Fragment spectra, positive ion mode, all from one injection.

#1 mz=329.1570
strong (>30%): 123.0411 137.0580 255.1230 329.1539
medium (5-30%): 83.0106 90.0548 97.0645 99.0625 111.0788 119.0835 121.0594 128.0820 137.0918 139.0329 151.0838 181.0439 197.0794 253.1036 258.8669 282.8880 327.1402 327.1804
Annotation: Unassigned. tR 415 s.

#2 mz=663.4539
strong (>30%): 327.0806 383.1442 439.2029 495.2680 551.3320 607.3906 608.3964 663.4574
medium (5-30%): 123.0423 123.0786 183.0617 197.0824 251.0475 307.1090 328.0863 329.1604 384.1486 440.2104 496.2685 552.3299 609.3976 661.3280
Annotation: [M+H]+ of C42H63O4P: Tris(2,4-di-tert-butylphenyl)phosphate, CC(C)(C)c1ccc(OP(=O)(Oc2ccc(C(C)(C)C)cc2C(C)(C)C)Oc2ccc(C(C)(C)C)cc2C(C)(C)C)c(C(C)(C)C)c1. Class: Organic phosphoric acids and derivatives. tR 508 s.
Ranked candidates for C42H63O4P [M+H]+: Tris(2,4-di-tert-butylphenyl)phosphate, CC(C)(C)c1ccc(OP(=O)(Oc2ccc(C(C)(C)C)cc2C(C)(C)C)Oc2ccc(C(C)(C)C)cc2C(C)(C)C)c(C(C)(C)C)c1, p=100%; none of these, p=0%
Annotated peaks: 251.0475 C12H12O4P+; 307.1090 C16H20O4P+; 439.2029 C26H32O4P+; 440.2104 C26H33O4P+•; 495.2680 C30H40O4P+; 551.3320 C34H48O4P+; 607.3906 C38H56O4P+ (loss of C4H8); 608.3964 C38H57O4P+•; 663.4574 precursor

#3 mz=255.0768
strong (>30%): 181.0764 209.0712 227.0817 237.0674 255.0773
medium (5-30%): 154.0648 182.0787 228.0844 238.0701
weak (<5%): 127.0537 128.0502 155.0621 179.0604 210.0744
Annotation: Ion C14H11N2O3+, likely [M+H]+ of C14H10N2O3; structure open. tR 195 s.
Ranked candidates for C14H10N2O3 [M+H]+: 9H-Pyrido(3,4-b)indole-3-carboxylic acid, 1-acetyl-, CC(=O)c1nc(C(=O)O)cc2c1[nH]c1ccccc12, p=15%; O=C(O)c1cc2c([nH]c3ccccc32)c(C=CO)n1 (in silico), p=10%; none of these, p=75%
Annotated peaks: 127.0537 C10H7+; 154.0648 C11H8N+; 179.0604 C12H7N2+ (loss of C2H4O3); 181.0764 C12H9N2+ (loss of C2H2O3); 209.0712 C13H9N2O+ (loss of CH2O2); 227.0817 C13H11N2O2+ (loss of CO); 237.0674 C14H9N2O2+ (loss of H2O); 255.0773 precursor

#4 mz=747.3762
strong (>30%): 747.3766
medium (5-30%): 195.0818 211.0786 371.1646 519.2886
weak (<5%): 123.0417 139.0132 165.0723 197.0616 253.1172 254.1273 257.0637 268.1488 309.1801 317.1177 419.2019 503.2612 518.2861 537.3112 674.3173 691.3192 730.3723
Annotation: Formula only (level 4): C42H47FN8O4, [M+H]+. tR 344 s.
Annotated peaks: 139.0132 C5H3N2O3+; 165.0723 C10H10FO+; 197.0616 C10H10FO3+; 211.0786 C14H10FN+•; 254.1273 C7H17FN5O4+; 268.1488 C18H19FN+; 674.3173 C40H41FN5O4+ (loss of C2H7N3); 691.3192 C38H40FN8O4+ (loss of C4H8); 730.3723 C42H47FN8O3+•; 747.3766 precursor

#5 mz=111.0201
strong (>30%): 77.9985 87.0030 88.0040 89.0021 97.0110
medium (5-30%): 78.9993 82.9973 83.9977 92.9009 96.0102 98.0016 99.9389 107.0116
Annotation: Unassigned. tR 363 s.

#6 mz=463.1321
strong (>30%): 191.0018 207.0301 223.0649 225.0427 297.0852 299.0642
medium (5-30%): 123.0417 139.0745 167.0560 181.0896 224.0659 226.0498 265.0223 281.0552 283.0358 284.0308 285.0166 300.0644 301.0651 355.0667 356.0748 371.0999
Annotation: Ion formula C23H22F3N2O3S+; adduct and structure open. tR 475 s.
Annotated peaks: 123.0417 C5H6F3+; 181.0896 C7H17O3S+; 356.0748 C19H15FNO3S+

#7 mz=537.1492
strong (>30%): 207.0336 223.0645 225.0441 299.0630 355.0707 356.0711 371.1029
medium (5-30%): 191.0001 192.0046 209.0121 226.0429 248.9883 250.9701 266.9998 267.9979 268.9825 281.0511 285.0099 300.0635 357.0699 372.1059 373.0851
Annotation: No confident match or formula. tR 422 s.

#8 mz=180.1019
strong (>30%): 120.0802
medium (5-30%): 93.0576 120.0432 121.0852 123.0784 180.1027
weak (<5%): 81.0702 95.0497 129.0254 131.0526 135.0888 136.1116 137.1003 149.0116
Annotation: Ion C10H14NO2+, likely [M+H]+ of C10H13NO2; structure open. tR 197 s.
Ranked candidates for C10H13NO2 [M+H]+: Methyl l-phenylalaninate, COC(=O)C(N)Cc1ccccc1, p=22%; none of these, p=78%
Annotated peaks: 120.0802 C8H10N+ (loss of C2H4O2); 136.1116 C9H14N+ (loss of CO2); 180.1027 precursor

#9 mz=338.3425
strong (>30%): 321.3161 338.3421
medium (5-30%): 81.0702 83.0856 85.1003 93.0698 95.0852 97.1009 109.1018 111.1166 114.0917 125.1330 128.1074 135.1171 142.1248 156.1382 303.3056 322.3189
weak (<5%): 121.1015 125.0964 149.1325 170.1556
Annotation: FA 22:1 amide, C22H43NO, [M+H]+ (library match). Double-bond position and branching are not determined. Belongs to fatty acid amide. tR 477 s.
Annotated peaks: 81.0702 C6H9+; 83.0856 C6H11+; 93.0698 C7H9+; 95.0852 C7H11+; 97.1009 C7H13+; 109.1018 C8H13+; 111.1166 C8H15+; 114.0917 C6H12NO+; 121.1015 C9H13+; 125.0964 C8H13O+; 125.1330 C9H17+; 128.1074 C7H14NO+; 135.1171 C10H15+; 149.1325 C11H17+; 156.1382 C9H18NO+; 303.3056 C22H39+ (loss of H2O + NH3); 321.3161 C22H41O+ (loss of NH3); 338.3421 precursor

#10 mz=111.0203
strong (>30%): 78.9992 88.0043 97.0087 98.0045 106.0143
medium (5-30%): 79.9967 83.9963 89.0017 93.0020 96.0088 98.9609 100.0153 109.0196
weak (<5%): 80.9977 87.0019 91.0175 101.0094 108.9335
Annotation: Unassigned. tR 438 s.

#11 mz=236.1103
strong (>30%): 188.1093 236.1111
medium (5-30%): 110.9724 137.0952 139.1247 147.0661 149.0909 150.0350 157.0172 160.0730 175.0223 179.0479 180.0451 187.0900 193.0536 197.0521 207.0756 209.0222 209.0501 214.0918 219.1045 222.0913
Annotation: Unknown. tR 259 s.

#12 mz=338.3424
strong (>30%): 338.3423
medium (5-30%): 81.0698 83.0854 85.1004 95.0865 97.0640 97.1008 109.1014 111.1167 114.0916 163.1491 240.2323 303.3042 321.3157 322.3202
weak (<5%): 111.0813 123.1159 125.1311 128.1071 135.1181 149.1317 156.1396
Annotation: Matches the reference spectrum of FA 22:1 amide: C22H43NO, ion [M+H]+. The chain is known only by its carbons and double bonds. tR 478 s.
Annotated peaks: 81.0698 C6H9+; 83.0854 C6H11+; 85.1004 C6H13+; 95.0865 C7H11+; 97.0640 C6H9O+; 97.1008 C7H13+; 109.1014 C8H13+; 111.0813 C7H11O+; 111.1167 C8H15+; 114.0916 C6H12NO+; 128.1071 C7H14NO+; 135.1181 C10H15+; 156.1396 C9H18NO+; 163.1491 C12H19+; 240.2323 C15H30NO+ (loss of C7H14); 303.3042 C22H39+ (loss of H2O + NH3); 321.3157 C22H41O+ (loss of NH3); 338.3423 precursor

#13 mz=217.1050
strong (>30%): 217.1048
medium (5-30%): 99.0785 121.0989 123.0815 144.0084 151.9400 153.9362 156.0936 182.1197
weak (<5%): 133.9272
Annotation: Unassigned. tR 467 s.

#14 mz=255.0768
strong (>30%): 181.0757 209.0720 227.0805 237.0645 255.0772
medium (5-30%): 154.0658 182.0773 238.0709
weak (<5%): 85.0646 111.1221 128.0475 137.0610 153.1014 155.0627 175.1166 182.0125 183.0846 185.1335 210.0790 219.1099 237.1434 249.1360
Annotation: Ion C14H11N2O3+, likely [M+H]+ of C14H10N2O3; structure open. tR 196 s.
Ranked candidates for C14H10N2O3 [M+H]+: 9H-Pyrido(3,4-b)indole-3-carboxylic acid, 1-acetyl-, CC(=O)c1nc(C(=O)O)cc2c1[nH]c1ccccc12, p=9%; O=C(O)c1cc2c([nH]c3ccccc32)c(C=CO)n1 (in silico), p=8%; none of these, p=83%
Annotated peaks: 154.0658 C11H8N+; 181.0757 C12H9N2+ (loss of C2H2O3); 209.0720 C13H9N2O+ (loss of CH2O2); 227.0805 C13H11N2O2+ (loss of CO); 255.0772 precursor

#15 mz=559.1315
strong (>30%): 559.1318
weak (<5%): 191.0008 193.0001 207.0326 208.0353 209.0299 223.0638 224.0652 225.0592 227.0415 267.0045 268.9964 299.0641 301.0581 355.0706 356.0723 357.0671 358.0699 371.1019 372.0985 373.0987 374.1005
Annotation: No confident match or formula. tR 423 s.

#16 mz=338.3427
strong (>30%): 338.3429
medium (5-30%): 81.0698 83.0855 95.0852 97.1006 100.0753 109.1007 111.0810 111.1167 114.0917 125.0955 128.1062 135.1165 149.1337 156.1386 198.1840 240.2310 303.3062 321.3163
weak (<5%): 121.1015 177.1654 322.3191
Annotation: FA 22:1 amide, C22H43NO, [M+H]+ (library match). tR 476 s.
Annotated peaks: 81.0698 C6H9+; 83.0855 C6H11+; 95.0852 C7H11+; 97.1006 C7H13+; 100.0753 C5H10NO+; 109.1007 C8H13+; 111.0810 C7H11O+; 111.1167 C8H15+; 114.0917 C6H12NO+; 121.1015 C9H13+; 125.0955 C8H13O+; 135.1165 C10H15+; 149.1337 C11H17+; 156.1386 C9H18NO+; 303.3062 C22H39+ (loss of H2O + NH3); 321.3163 C22H41O+ (loss of NH3); 338.3429 precursor

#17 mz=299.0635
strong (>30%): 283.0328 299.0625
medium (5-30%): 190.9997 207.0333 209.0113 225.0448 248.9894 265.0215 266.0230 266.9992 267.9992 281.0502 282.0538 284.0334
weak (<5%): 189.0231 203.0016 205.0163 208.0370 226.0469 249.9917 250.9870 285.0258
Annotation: No annotation. tR 388 s.

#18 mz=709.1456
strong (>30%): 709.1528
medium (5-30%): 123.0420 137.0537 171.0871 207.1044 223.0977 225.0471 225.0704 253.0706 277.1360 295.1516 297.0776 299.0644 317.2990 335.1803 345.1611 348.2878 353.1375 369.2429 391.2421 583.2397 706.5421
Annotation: No confident match or formula. tR 438 s.

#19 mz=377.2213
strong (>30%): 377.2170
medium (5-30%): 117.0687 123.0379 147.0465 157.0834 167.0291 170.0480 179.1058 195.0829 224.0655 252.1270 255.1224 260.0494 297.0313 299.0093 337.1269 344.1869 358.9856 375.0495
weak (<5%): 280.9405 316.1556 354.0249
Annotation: Unassigned. tR 221 s.

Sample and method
Organism: Eggerthella lenta
Acquired on: maXis
Preparation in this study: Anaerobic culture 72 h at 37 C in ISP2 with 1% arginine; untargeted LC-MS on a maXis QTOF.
Time: 72 h
Method: maXis
Strain: AN51LG
Medium: ISP2 with 1% arginine
Setting: anaerobic, 37 C
Project: UCSF E lenta cultures of 30 isolates
Repository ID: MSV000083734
